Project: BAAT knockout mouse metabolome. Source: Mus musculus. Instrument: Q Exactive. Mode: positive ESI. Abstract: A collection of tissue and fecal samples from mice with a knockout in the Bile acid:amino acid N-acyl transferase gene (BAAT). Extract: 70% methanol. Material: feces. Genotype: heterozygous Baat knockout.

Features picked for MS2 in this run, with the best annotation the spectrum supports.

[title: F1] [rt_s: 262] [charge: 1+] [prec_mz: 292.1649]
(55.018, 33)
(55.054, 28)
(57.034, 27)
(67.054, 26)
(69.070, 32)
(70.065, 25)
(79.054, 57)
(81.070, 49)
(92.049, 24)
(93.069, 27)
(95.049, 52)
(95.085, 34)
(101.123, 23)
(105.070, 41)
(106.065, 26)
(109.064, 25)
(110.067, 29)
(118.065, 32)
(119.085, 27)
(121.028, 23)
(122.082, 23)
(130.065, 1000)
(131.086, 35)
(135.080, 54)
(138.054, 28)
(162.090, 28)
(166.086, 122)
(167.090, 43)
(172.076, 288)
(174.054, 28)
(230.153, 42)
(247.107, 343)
Composition C15H22N3O3+; not identified further. Estimated probability 0.98.
Peak formulas, by exact mass: 247.107 = C13H15N2O3+ (C2H7N lost); 172.076 = C11H10NO+; 166.086 = C9H12NO2+; 135.080 = C9H11O+; 130.065 = C9H8N+; 105.070 = C8H9+; 95.049 = C6H7O+; 81.070 = C6H9+; 79.054 = C6H7+
Ranked candidates for C15H18N2O3 [M+NH4]+: 4-[3-(1H-indol-3-yl)propanoylamino]butanoic acid, O=C(O)CCCNC(=O)CCc1c[nH]c2ccccc12 (in silico) (0.10); ethyl 2-[3-(1H-indol-3-yl)propanoylamino]acetate, CCOC(=O)CNC(=O)CCc1c[nH]c2ccccc12 (0.03); something else (0.87)

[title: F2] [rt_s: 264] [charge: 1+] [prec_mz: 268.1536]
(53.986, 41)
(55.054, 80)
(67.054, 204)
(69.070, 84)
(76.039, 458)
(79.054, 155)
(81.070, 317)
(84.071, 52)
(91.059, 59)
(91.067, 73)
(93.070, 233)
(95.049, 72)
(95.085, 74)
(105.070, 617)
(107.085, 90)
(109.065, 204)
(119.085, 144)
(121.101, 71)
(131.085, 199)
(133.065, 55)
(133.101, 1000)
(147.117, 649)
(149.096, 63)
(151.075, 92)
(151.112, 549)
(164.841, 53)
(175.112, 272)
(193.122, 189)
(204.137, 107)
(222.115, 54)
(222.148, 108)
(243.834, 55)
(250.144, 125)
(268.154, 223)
Ion C14H22NO4+, likely [M+H]+ of C14H21NO4; structure open. Likely class: Carboxylic acids and derivatives. Estimated probability 0.90.
Peak formulas, by exact mass: 268.154 = precursor; 250.144 = C14H20NO3+ (H2O lost); 222.148 = C13H20NO2+ (CH2O2 lost); 204.137 = C13H18NO+ (CH2O2 + H2O lost); 193.122 = C12H17O2+ (C2H5NO2 lost); 175.112 = C12H15O+ (C2H7NO3 lost); 151.112 = C10H15O+; 151.075 = C9H11O2+; 149.096 = C10H13O+; 147.117 = C11H15+; 133.101 = C10H13+; 133.065 = C9H9O+; 131.085 = C10H11+; 121.101 = C9H13+; 119.085 = C9H11+; 109.065 = C7H9O+; 107.085 = C8H11+; 105.070 = C8H9+; 95.085 = C7H11+; 95.049 = C6H7O+; 93.070 = C7H9+; 81.070 = C6H9+; 79.054 = C6H7+; 76.039 = C2H6NO2+; 69.070 = C5H9+; 67.054 = C5H7+; 55.054 = C4H7+
Ranked candidates for C14H21NO4 [M+H]+: CCC=CCC1C(=O)CCC1CC(=O)NCC(=O)O (in silico) (0.20); something else (0.80)

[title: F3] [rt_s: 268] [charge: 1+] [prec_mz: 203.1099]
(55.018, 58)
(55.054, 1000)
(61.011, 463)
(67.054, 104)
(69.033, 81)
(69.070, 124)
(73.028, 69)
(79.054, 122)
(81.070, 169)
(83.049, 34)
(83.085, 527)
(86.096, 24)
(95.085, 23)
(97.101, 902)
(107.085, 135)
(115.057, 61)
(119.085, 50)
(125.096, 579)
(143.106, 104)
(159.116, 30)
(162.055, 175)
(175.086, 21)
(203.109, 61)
Composition C10H19O2S+; not identified further. Estimated probability 0.98.
Peak formulas, by exact mass: 203.109 = precursor; 143.106 = C8H15O2+ (C2H4S lost); 125.096 = C8H13O+ (C2H6OS lost); 119.085 = C9H11+ (CH8O2S lost); 115.057 = C6H11S+ (C4H8O2 lost); 107.085 = C8H11+ (C2H8O2S lost); 97.101 = C7H13+; 83.085 = C6H11+; 81.070 = C6H9+; 79.054 = C6H7+; 73.028 = C3H5O2+; 69.070 = C5H9+; 69.033 = C4H5O+; 67.054 = C5H7+; 61.011 = C2H5S+; 55.054 = C4H7+; 55.018 = C3H3O+

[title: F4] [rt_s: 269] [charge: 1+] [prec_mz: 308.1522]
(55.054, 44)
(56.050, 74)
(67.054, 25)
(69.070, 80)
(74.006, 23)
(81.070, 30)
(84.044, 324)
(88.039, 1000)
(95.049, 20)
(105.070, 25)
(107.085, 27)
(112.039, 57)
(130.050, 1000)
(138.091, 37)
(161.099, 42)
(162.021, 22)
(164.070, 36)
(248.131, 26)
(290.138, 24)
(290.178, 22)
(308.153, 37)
Formula C13H25NO5S ([M+H]+), rings plus double bonds: 2. No structure assigned.
Peak formulas, by exact mass: 308.153 = precursor; 161.099 = C8H17OS+; 130.050 = C5H8NO3+; 112.039 = C5H6NO2+; 88.039 = C3H6NO2+; 84.044 = C4H6NO+; 69.070 = C5H9+; 56.050 = C3H6N+; 55.054 = C4H7+

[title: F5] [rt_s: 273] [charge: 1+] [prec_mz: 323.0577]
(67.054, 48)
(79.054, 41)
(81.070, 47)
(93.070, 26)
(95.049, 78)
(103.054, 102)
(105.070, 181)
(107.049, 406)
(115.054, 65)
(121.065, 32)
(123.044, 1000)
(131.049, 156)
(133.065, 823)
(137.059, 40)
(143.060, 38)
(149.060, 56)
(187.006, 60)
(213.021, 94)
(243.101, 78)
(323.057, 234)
Ion C15H15O6S+, likely [M+H]+ of C15H14O6S; structure open. Estimated probability 0.97.
Peak formulas, by exact mass: 323.057 = precursor; 243.101 = C15H15O3+ (SO3 lost); 213.021 = C9H9O4S+; 187.006 = C7H7O4S+; 149.060 = C9H9O2+; 137.059 = C8H9O2+; 133.065 = C9H9O+; 131.049 = C9H7O+; 123.044 = C7H7O2+; 115.054 = C9H7+; 107.049 = C7H7O+; 105.070 = C8H9+; 103.054 = C8H7+; 95.049 = C6H7O+; 81.070 = C6H9+; 79.054 = C6H7+; 67.054 = C5H7+
Ranked candidates for C15H14O6S [M+H]+: O=S(=O)(O)Oc1ccc(C2COc3cc(O)ccc3C2)cc1 (0.31); something else (0.69)

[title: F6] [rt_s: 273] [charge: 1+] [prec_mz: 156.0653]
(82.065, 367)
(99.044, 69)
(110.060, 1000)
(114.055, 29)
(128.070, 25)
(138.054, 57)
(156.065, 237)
Composition C7H10NO3+; not identified further. Estimated probability 1.00.
Peak formulas, by exact mass: 156.065 = precursor; 138.054 = C7H8NO2+ (H2O lost); 110.060 = C6H8NO+ (CH2O2 lost); 99.044 = C5H7O2+ (C2H3NO lost); 82.065 = C5H8N+ (C2H2O3 lost)

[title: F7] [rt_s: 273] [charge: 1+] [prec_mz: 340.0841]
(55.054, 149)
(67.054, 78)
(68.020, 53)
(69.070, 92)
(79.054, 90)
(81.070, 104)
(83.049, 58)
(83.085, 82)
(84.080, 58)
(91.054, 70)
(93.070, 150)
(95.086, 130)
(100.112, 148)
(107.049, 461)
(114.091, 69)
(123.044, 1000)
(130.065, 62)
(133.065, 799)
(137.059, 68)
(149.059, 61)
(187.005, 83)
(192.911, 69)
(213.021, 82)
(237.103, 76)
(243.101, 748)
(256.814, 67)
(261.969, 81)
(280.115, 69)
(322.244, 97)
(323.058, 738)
Ion C15H18NO6S+, likely [M+NH4]+ of C15H14O6S; structure open. Estimated probability 0.97.
Peak formulas, by exact mass: 323.058 = C15H15O6S+ (NH3 lost); 243.101 = C15H15O3+ (H3NO3S lost); 213.021 = C9H9O4S+; 187.005 = C7H7O4S+; 149.059 = C9H9O2+; 137.059 = C8H9O2+; 133.065 = C9H9O+; 123.044 = C7H7O2+; 107.049 = C7H7O+; 95.086 = C7H11+; 93.070 = C7H9+; 91.054 = C7H7+; 83.085 = C6H11+; 83.049 = C5H7O+; 81.070 = C6H9+; 79.054 = C6H7+; 69.070 = C5H9+; 67.054 = C5H7+; 55.054 = C4H7+
Ranked candidates for C15H14O6S [M+NH4]+: O=S(=O)(O)Oc1ccc(C2COc3cc(O)ccc3C2)cc1 (0.15); O=S(=O)(O)Oc1cccc(C2COc3cc(O)ccc3C2)c1 (in silico) (0.04); something else (0.81)

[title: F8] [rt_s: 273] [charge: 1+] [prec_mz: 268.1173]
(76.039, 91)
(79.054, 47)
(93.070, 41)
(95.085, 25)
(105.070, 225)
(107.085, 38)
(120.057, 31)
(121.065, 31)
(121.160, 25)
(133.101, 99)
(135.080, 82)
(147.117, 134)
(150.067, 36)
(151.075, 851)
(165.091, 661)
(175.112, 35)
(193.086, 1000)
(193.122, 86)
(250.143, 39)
Composition C13H18NO5+; not identified further. Likely class: Carboxylic acids and derivatives. Estimated probability 1.00.
Peak formulas, by exact mass: 193.122 = C12H17O2+ (CHNO3 lost); 193.086 = C11H13O3+ (C2H5NO2 lost); 165.091 = C10H13O2+; 151.075 = C9H11O2+; 147.117 = C11H15+; 135.080 = C9H11O+; 133.101 = C10H13+; 105.070 = C8H9+; 93.070 = C7H9+; 79.054 = C6H7+; 76.039 = C2H6NO2+

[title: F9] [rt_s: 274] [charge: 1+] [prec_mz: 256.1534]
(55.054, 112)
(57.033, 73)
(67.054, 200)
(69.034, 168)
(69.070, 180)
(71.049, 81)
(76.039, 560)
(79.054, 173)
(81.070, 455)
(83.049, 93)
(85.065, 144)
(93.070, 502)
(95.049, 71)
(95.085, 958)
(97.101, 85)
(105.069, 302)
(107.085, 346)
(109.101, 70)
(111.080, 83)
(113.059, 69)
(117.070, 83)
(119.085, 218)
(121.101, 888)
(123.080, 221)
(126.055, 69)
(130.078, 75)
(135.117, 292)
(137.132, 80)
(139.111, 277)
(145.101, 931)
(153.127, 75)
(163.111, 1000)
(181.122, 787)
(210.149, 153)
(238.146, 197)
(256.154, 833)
Composition C13H22NO4+; not identified further. Likely class: Carboxylic acids and derivatives. Estimated probability 1.00.
Peak formulas, by exact mass: 256.154 = precursor; 210.149 = C12H20NO2+ (CH2O2 lost); 181.122 = C11H17O2+ (C2H5NO2 lost); 163.111 = C11H15O+ (C2H7NO3 lost); 153.127 = C10H17O+; 145.101 = C11H13+; 139.111 = C9H15O+; 137.132 = C10H17+; 135.117 = C10H15+; 126.055 = C6H8NO2+; 123.080 = C8H11O+; 121.101 = C9H13+; 119.085 = C9H11+; 117.070 = C9H9+; 113.059 = C6H9O2+; 111.080 = C7H11O+; 109.101 = C8H13+; 107.085 = C8H11+; 105.069 = C8H9+; 97.101 = C7H13+; 95.085 = C7H11+; 95.049 = C6H7O+; 93.070 = C7H9+; 85.065 = C5H9O+; 83.049 = C5H7O+; 81.070 = C6H9+; 79.054 = C6H7+; 76.039 = C2H6NO2+; 71.049 = C4H7O+; 69.070 = C5H9+; 69.034 = C4H5O+; 67.054 = C5H7+; 57.033 = C3H5O+; 55.054 = C4H7+

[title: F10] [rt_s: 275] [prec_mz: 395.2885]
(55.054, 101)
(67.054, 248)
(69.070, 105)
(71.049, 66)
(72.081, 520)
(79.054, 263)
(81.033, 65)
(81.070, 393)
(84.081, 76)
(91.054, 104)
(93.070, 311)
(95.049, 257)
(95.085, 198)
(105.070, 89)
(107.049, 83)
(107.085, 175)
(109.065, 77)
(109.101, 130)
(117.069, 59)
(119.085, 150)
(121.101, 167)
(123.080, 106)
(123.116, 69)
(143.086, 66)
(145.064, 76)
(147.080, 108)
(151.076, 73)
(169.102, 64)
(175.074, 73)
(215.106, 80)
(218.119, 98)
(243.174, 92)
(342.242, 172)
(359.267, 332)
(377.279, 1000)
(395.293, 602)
Unassigned.

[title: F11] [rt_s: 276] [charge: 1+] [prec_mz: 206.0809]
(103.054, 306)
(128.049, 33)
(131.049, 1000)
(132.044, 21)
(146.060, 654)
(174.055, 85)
Composition C11H12NO3+; not identified further. Estimated probability 1.00.
Peak formulas, by exact mass: 174.055 = C10H8NO2+ (CH4O lost); 146.060 = C9H8NO+ (C2H4O2 lost); 131.049 = C9H7O+ (C2H5NO2 lost); 103.054 = C8H7+
Ranked candidates for C11H11NO3 [M+H]+: N-Cinnamoylglycine, O=C(O)CNC(=O)C=Cc1ccccc1 (0.10); something else (0.90)

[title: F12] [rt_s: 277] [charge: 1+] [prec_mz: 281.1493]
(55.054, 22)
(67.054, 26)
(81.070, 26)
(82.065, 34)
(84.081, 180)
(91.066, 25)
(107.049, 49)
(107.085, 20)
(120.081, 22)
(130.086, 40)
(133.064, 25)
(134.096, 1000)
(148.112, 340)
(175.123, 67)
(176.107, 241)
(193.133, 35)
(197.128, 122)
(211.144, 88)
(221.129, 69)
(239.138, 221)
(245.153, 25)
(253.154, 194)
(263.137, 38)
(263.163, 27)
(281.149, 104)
Ion C14H21N2O4+, likely [M+H]+ of C14H20N2O4; structure open. Likely class: Carboxylic acids and derivatives. Estimated probability 0.71.
Peak formulas, by exact mass: 281.149 = precursor; 253.154 = C13H21N2O3+ (CO lost); 239.138 = C12H19N2O3+ (C2H2O lost); 221.129 = C12H17N2O2+ (C2H4O2 lost); 211.144 = C11H19N2O2+ (C3H2O2 lost); 197.128 = C10H17N2O2+ (C4H4O2 lost); 176.107 = C11H14NO+; 175.123 = C11H15N2+; 148.112 = C10H14N+; 134.096 = C9H12N+; 130.086 = C6H12NO2+; 107.049 = C7H7O+; 84.081 = C5H10N+
Ranked candidates for C14H20N2O4 [M+H]+: CC(=O)NC(CCCCn1c(C)ccc1C=O)C(=O)O (in silico) (0.14); CC(=O)NC1C=CC(CCC(NC(C)=O)C(=O)O)C=C1 (0.09); CC(=O)NC(CCCCn1cccc1C(C)=O)C(=O)O (in silico) (0.04); something else (0.73)

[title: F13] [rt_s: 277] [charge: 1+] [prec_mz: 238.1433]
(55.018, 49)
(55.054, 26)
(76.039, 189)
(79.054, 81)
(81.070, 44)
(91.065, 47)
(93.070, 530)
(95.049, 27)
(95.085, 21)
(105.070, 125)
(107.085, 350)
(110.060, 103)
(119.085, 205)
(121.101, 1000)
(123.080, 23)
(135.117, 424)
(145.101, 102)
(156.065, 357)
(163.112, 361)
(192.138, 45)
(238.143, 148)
Composition C13H20NO3+; not identified further. Estimated probability 0.99. May be an in-source fragment of F9.
Peak formulas, by exact mass: 238.143 = precursor; 192.138 = C12H18NO+ (CH2O2 lost); 163.112 = C11H15O+ (C2H5NO2 lost); 156.065 = C7H10NO3+ (C6H10 lost); 145.101 = C11H13+ (C2H7NO3 lost); 135.117 = C10H15+; 121.101 = C9H13+; 119.085 = C9H11+; 110.060 = C6H8NO+; 107.085 = C8H11+; 105.070 = C8H9+; 93.070 = C7H9+; 81.070 = C6H9+; 79.054 = C6H7+; 76.039 = C2H6NO2+; 55.018 = C3H3O+

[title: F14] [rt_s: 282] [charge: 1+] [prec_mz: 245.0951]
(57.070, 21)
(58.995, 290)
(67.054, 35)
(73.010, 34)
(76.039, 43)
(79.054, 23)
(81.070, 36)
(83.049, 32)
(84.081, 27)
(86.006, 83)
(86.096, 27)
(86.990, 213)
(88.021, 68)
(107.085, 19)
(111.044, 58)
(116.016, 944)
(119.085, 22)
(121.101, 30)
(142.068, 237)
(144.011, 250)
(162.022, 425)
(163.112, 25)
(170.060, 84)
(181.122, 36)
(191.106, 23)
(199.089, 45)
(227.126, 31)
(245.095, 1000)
Composition C10H17N2O3S+; not identified further. Likely class: Carboxylic acids and derivatives. Estimated probability 0.99.
Peak formulas, by exact mass: 245.095 = precursor; 199.089 = C9H15N2OS+ (CH2O2 lost); 162.022 = C5H8NO3S+ (C5H9N lost); 144.011 = C5H6NO2S+; 142.068 = C7H12NS+; 116.016 = C4H6NOS+; 111.044 = C6H7O2+; 88.021 = C3H6NS+; 86.990 = C3H3OS+; 86.006 = C3H4NS+; 76.039 = C2H6NO2+; 58.995 = C2H3S+
Ranked candidates for C10H16N2O3S [M+H]+: CCC(C)C1=NC(C(O)=NCC(=O)O)CS1 (in silico) (0.06); CCCCC1=NC(C(=O)NCC(=O)O)CS1 (in silico) (0.04); something else (0.90)

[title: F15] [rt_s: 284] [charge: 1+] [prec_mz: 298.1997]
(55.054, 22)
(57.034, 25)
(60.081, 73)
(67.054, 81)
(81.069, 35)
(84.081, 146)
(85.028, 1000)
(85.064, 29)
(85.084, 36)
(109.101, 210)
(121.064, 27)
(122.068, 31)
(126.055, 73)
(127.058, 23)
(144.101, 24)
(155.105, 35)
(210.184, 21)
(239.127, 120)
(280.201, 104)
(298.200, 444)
Level 3: CAR 9:2 | C16H27NO4 | [M+H]+. Double-bond position and branching are not determined.
Peak formulas, by exact mass: 298.200 = precursor; 239.127 = C13H19O4+ (C3H9N lost); 126.055 = C6H8NO2+; 109.101 = C8H13+; 85.028 = C4H5O2+; 84.081 = C5H10N+; 67.054 = C5H7+; 60.081 = C3H10N+

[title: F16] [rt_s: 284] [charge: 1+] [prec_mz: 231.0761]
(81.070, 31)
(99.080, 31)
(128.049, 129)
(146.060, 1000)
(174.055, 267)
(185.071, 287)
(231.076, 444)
Ion C12H11N2O3+, likely [M+H]+ of C12H10N2O3; structure open. Estimated probability 0.99.
Peak formulas, by exact mass: 231.076 = precursor; 185.071 = C11H9N2O+ (CH2O2 lost); 174.055 = C10H8NO2+ (C2H3NO lost); 146.060 = C9H8NO+ (C3H3NO2 lost); 128.049 = C9H6N+
Ranked candidates for C12H10N2O3 [M+H]+: 2-(quinoline-2-carbonylamino)acetic acid, O=C(O)CNC(=O)c1ccc2ccccc2n1 (0.45); 2-(isoquinoline-1-carbonylamino)acetic acid, O=C(O)CNC(=O)c1nccc2ccccc12 (in silico) (0.08); something else (0.47)

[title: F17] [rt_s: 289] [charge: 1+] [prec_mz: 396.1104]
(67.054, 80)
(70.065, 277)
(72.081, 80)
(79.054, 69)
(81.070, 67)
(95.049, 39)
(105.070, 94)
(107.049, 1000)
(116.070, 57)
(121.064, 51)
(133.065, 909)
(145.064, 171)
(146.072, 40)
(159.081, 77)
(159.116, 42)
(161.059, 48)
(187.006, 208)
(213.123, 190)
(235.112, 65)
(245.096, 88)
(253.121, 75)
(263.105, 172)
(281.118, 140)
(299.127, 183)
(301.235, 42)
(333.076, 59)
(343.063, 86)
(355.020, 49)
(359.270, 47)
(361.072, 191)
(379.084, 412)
Composition C18H22NO7S+; not identified further. Estimated probability 0.98.
Peak formulas, by exact mass: 379.084 = C18H19O7S+ (NH3 lost); 361.072 = C18H17O6S+ (H2O + NH3 lost); 343.063 = C18H15O5S+ (2 H2O + NH3 lost); 299.127 = C18H19O4+ (H3NO3S lost); 253.121 = C17H17O2+; 235.112 = C17H15O+; 187.006 = C7H7O4S+; 161.059 = C10H9O2+; 159.116 = C12H15+; 159.081 = C11H11O+; 145.064 = C10H9O+; 133.065 = C9H9O+; 121.064 = C8H9O+; 107.049 = C7H7O+; 105.070 = C8H9+; 81.070 = C6H9+; 79.054 = C6H7+; 67.054 = C5H7+

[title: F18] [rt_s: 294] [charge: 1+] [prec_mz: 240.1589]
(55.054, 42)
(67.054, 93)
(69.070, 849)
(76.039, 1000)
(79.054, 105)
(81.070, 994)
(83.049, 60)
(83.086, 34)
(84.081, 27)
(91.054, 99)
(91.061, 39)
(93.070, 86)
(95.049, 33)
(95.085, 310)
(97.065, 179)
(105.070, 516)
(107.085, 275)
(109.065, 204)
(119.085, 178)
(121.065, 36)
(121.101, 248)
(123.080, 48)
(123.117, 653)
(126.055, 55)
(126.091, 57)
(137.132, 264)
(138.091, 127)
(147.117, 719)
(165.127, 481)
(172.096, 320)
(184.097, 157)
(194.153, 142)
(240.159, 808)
Level 3: related to the [M+H-H2O]+ ion of 3-hydroxydecanoyl glycine, CCCCCCCC(O)CC(=O)NCC(=O)O, with +C (+12.0000 Da). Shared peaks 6, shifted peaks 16. That gives C13H22NO3+. The scaffold is a hypothesis.
Peak formulas, by exact mass: 240.159 = precursor; 194.153 = C12H20NO+ (CH2O2 lost); 165.127 = C11H17O+ (C2H5NO2 lost); 147.117 = C11H15+ (C2H7NO3 lost); 137.132 = C10H17+; 123.117 = C9H15+; 123.080 = C8H11O+; 121.101 = C9H13+; 119.085 = C9H11+; 109.065 = C7H9O+; 107.085 = C8H11+; 105.070 = C8H9+; 97.065 = C6H9O+; 95.085 = C7H11+; 95.049 = C6H7O+; 93.070 = C7H9+; 91.054 = C7H7+; 83.086 = C6H11+; 83.049 = C5H7O+; 81.070 = C6H9+; 79.054 = C6H7+; 76.039 = C2H6NO2+; 69.070 = C5H9+; 67.054 = C5H7+; 55.054 = C4H7+
